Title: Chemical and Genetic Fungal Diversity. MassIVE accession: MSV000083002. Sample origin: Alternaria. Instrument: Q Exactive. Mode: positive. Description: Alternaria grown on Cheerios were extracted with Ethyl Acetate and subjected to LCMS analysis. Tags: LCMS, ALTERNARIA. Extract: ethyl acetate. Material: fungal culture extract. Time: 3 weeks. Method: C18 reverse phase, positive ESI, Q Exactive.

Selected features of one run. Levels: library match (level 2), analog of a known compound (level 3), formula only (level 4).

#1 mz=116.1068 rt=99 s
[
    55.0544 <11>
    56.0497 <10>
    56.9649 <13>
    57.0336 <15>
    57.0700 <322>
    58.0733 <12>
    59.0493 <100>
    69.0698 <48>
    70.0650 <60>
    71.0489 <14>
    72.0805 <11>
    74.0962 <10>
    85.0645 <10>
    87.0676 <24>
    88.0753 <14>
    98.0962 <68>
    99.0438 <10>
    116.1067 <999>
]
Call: Composition C6H14NO+; not identified further. (p = 1.00).
Annotated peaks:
- 57.0336 = C3H5O+ (C3H9N lost)
- 57.0700 = C4H9+ (C2H5NO lost)
- 59.0493 = C3H7O+ (C3H7N lost)
- 69.0698 = C5H9+ (CH5NO lost)
- 70.0650 = C4H8N+ (C2H6O lost)
- 71.0489 = C4H7O+ (C2H7N lost)
- 88.0753 = C4H10NO+ (C2H4 lost)
- 98.0962 = C6H12N+ (H2O lost)
- 116.1067 = C6H14NO+ precursor

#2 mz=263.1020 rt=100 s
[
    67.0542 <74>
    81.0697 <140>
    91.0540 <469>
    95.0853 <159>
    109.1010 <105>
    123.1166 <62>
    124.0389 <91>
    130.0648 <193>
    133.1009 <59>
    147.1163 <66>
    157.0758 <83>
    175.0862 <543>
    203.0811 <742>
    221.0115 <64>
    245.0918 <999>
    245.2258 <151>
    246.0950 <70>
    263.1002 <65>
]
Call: Likely formula C13H14N2O4 ([M+H]+, ion C13H15N2O4+). Class: Carboxylic acids and derivatives. (p = 0.98).
Structure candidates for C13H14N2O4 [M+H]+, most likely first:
- O=C(O)CC1NC(=O)C(Cc2ccccc2)NC1=O (46%)
- other (54%)
Annotated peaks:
- 67.0542 = C5H7+
- 81.0697 = C6H9+
- 91.0540 = C7H7+
- 95.0853 = C7H11+
- 124.0389 = C6H6NO2+
- 130.0648 = C9H8N+
- 133.1009 = C10H13+
- 147.1163 = C11H15+
- 157.0758 = C10H9N2+
- 175.0862 = C10H11N2O+ (C3H4O3 lost)
- 203.0811 = C11H11N2O2+ (C2H4O2 lost)
- 245.0918 = C13H13N2O3+ (H2O lost)
- 263.1002 = C13H15N2O4+ precursor

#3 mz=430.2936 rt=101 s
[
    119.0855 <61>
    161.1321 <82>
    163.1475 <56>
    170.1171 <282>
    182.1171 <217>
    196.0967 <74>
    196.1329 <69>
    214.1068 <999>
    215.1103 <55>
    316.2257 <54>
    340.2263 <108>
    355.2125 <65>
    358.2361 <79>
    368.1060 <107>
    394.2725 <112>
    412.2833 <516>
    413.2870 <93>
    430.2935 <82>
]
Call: [M+H]+ of C26H39NO4; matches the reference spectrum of CCC(C)c1c(O)c(C(=O)C2C3C(C)CC(C)CC3C=CC2C2(C)OC2C)c(O)n1C.
Annotated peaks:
- 119.0855 = C9H11+
- 161.1321 = C12H17+
- 163.1475 = C12H19+
- 170.1171 = C9H16NO2+ (piece *c1c(O)c(C(C)CC)n(C)c1O)
- 182.1171 = C10H16NO2+
- 196.0967 = C10H14NO3+ (piece *C(=O)c1c(O)c(C(C)CC)n(C)c1O)
- 196.1329 = C11H18NO2+
- 214.1068 = C10H16NO4+
- 316.2257 = C20H30NO2+
- 340.2263 = C22H30NO2+ (C4H10O2 lost)
- 358.2361 = C22H32NO3+ (piece *C1C=CC2CC(C)CC(C)C2C1C(=O)c1c(O)c(C(C)CC)n(C)c1O)
- 394.2725 = C26H36NO2+ (2 H2O lost)
- 412.2833 = C26H38NO3+ (H2O lost)
- 430.2935 = C26H40NO4+ precursor

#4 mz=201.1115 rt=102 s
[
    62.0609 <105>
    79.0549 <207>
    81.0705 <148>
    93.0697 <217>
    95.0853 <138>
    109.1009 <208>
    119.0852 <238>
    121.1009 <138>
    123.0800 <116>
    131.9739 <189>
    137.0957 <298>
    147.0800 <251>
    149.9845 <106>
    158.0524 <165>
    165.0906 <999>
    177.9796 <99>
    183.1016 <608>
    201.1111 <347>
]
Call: Composition C10H17O4+; not identified further. (p = 1.00).
Annotated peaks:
- 79.0549 = C6H7+
- 81.0705 = C6H9+
- 93.0697 = C7H9+
- 95.0853 = C7H11+
- 109.1009 = C8H13+ (C2H4O4 lost)
- 119.0852 = C9H11+ (CH6O4 lost)
- 121.1009 = C9H13+ (CH4O4 lost)
- 123.0800 = C8H11O+ (C2H6O3 lost)
- 137.0957 = C9H13O+ (CH2O2 + H2O lost)
- 147.0800 = C10H11O+ (3 H2O lost)
- 165.0906 = C10H13O2+ (2 H2O lost)
- 183.1016 = C10H15O3+ (H2O lost)
- 201.1111 = C10H17O4+ precursor

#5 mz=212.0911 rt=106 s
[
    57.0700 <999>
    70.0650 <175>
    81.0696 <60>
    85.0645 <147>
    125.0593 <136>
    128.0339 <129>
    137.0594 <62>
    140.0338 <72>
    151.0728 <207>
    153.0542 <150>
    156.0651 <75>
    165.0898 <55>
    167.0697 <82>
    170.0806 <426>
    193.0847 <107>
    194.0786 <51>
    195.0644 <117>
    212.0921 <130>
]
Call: Composition C10H14NO4+; not identified further. (p = 1.00).
Annotated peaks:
- 57.0700 = C4H9+
- 70.0650 = C4H8N+
- 81.0696 = C6H9+
- 85.0645 = C5H9O+
- 125.0593 = C7H9O2+ (C3H5NO2 lost)
- 128.0339 = C5H6NO3+ (C5H8O lost)
- 137.0594 = C8H9O2+ (C2H5NO2 lost)
- 140.0338 = C6H6NO3+ (C4H8O lost)
- 153.0542 = C8H9O3+ (C2H5NO lost)
- 156.0651 = C7H10NO3+ (C3H4O lost)
- 167.0697 = C9H11O3+ (CH3NO lost)
- 170.0806 = C8H12NO3+ (C2H2O lost)
- 195.0644 = C10H11O4+ (NH3 lost)
- 212.0921 = C10H14NO4+ precursor

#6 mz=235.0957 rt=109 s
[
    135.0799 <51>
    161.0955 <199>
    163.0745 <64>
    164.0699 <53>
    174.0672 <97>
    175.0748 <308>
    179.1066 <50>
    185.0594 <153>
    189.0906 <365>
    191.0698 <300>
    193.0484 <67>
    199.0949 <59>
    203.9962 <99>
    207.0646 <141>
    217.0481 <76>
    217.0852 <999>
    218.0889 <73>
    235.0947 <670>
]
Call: Composition C13H15O4+; not identified further. (p = 1.00).
Annotated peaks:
- 135.0799 = C9H11O+
- 161.0955 = C11H13O+ (C2H2O3 lost)
- 163.0745 = C10H11O2+ (C3H4O2 lost)
- 175.0748 = C11H11O2+ (C2H4O2 lost)
- 179.1066 = C11H15O2+ (C2O2 lost)
- 185.0594 = C12H9O2+ (CH6O2 lost)
- 189.0906 = C12H13O2+ (CH2O2 lost)
- 191.0698 = C11H11O3+ (C2H4O lost)
- 193.0484 = C10H9O4+ (C3H6 lost)
- 207.0646 = C11H11O4+ (C2H4 lost)
- 217.0852 = C13H13O3+ (H2O lost)
- 235.0947 = C13H15O4+ precursor

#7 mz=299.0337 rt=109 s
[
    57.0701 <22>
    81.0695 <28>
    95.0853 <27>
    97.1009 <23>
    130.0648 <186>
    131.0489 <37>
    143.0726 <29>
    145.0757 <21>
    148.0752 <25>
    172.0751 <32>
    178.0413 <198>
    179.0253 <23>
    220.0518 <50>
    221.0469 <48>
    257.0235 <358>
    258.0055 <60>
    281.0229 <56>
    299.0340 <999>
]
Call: Likely formula C13H12Cl2N2O2 ([M+H]+, ion C13H13Cl2N2O2+). (p = 0.85).
Annotated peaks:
- 57.0701 = C4H9+
- 81.0695 = C6H9+
- 95.0853 = C7H11+
- 130.0648 = C9H8N+
- 131.0489 = C9H7O+
- 145.0757 = C9H9N2+
- 148.0752 = C9H10NO+
- 172.0751 = C11H10NO+
- 178.0413 = C10H9ClN+
- 179.0253 = C10H8ClO+
- 220.0518 = C12H11ClNO+ (CH2ClNO lost)
- 221.0469 = C11H10ClN2O+ (C2H3ClO lost)
- 257.0235 = C11H11Cl2N2O+ (C2H2O lost)
- 281.0229 = C13H11Cl2N2O+ (H2O lost)
- 299.0340 = C13H13Cl2N2O2+ precursor

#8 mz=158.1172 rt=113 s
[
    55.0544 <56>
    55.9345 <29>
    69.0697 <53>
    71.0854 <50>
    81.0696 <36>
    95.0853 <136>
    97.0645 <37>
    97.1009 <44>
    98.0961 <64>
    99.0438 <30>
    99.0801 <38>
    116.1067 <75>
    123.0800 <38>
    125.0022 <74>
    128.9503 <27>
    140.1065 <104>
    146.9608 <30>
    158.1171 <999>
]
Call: Composition C8H16NO2+; not identified further. (p = 0.99).
Annotated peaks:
- 55.0544 = C4H7+
- 69.0697 = C5H9+ (C3H7NO2 lost)
- 71.0854 = C5H11+ (C3H5NO2 lost)
- 81.0696 = C6H9+ (C2H7NO2 lost)
- 95.0853 = C7H11+ (CH5NO2 lost)
- 97.0645 = C6H9O+ (C2H7NO lost)
- 97.1009 = C7H13+ (CH3NO2 lost)
- 98.0961 = C6H12N+ (C2H4O2 lost)
- 99.0438 = C5H7O2+ (C3H9N lost)
- 99.0801 = C6H11O+ (C2H5NO lost)
- 116.1067 = C6H14NO+ (C2H2O lost)
- 123.0800 = C8H11O+ (H2O + NH3 lost)
- 140.1065 = C8H14NO+ (H2O lost)
- 158.1171 = C8H16NO2+ precursor

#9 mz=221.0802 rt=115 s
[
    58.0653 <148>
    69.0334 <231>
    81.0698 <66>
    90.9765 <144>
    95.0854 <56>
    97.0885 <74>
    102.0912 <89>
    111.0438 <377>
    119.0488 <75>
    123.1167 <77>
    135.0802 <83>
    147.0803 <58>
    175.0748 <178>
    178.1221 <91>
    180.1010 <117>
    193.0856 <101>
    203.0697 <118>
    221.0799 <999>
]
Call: Composition C12H13O4+; not identified further. (p = 0.99).
Annotated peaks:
- 69.0334 = C4H5O+
- 81.0698 = C6H9+
- 111.0438 = C6H7O2+
- 119.0488 = C8H7O+
- 135.0802 = C9H11O+ (C3H2O3 lost)
- 147.0803 = C10H11O+ (C2H2O3 lost)
- 175.0748 = C11H11O2+ (CH2O2 lost)
- 193.0856 = C11H13O3+ (CO lost)
- 203.0697 = C12H11O3+ (H2O lost)
- 221.0799 = C12H13O4+ precursor

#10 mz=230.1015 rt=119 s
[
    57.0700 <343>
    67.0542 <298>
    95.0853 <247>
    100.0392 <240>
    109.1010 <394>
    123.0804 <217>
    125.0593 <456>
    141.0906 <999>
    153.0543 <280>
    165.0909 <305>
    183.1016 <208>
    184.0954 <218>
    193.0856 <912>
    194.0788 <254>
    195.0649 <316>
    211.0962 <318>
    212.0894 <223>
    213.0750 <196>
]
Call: Composition C10H16NO5+; not identified further. (p = 0.99).
Annotated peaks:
- 57.0700 = C4H9+
- 67.0542 = C5H7+
- 95.0853 = C7H11+
- 100.0392 = C4H6NO2+
- 109.1010 = C8H13+
- 123.0804 = C8H11O+
- 125.0593 = C7H9O2+
- 141.0906 = C8H13O2+ (C2H3NO3 lost)
- 153.0543 = C8H9O3+ (C2H7NO2 lost)
- 184.0954 = C9H14NO3+ (CH2O2 lost)
- 195.0649 = C10H11O4+ (H2O + NH3 lost)
- 213.0750 = C10H13O5+ (NH3 lost)

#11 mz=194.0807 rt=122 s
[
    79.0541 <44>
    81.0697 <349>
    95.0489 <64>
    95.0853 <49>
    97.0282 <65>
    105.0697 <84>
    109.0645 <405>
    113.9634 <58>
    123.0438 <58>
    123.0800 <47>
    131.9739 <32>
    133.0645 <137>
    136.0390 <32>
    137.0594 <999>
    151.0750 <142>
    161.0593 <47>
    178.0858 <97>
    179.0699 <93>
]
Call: Composition C10H12NO3+; not identified further. (p = 0.96).
Annotated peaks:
- 79.0541 = C6H7+
- 81.0697 = C6H9+
- 95.0489 = C6H7O+ (C4H5NO2 lost)
- 95.0853 = C7H11+ (C3HNO3 lost)
- 97.0282 = C5H5O2+ (C5H7NO lost)
- 105.0697 = C8H9+ (C2H3NO3 lost)
- 109.0645 = C7H9O+ (C3H3NO2 lost)
- 123.0438 = C7H7O2+ (C3H5NO lost)
- 123.0800 = C8H11O+ (C2HNO2 lost)
- 133.0645 = C9H9O+ (CH3NO2 lost)
- 137.0594 = C8H9O2+ (C2H3NO lost)
- 151.0750 = C9H11O2+ (HNCO lost)

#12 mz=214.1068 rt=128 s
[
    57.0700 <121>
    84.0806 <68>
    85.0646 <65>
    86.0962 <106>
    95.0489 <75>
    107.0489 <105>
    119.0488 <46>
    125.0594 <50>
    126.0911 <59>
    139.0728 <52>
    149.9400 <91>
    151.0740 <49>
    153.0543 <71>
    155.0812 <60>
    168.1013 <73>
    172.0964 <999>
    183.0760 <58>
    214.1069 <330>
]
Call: Likely formula C10H15NO4 ([M+H]+, ion C10H16NO4+). (p = 0.76).
Annotated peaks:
- 57.0700 = C4H9+
- 84.0806 = C5H10N+
- 85.0646 = C5H9O+
- 86.0962 = C5H12N+
- 95.0489 = C6H7O+
- 107.0489 = C7H7O+
- 119.0488 = C8H7O+ (C2H9NO3 lost)
- 125.0594 = C7H9O2+ (C3H7NO2 lost)
- 126.0911 = C7H12NO+ (C3H4O3 lost)
- 151.0740 = C9H11O2+ (CH5NO2 lost)
- 153.0543 = C8H9O3+ (C2H7NO lost)
- 168.1013 = C9H14NO2+ (CH2O2 lost)
- 172.0964 = C8H14NO3+ (C2H2O lost)
- 214.1069 = C10H16NO4+ precursor
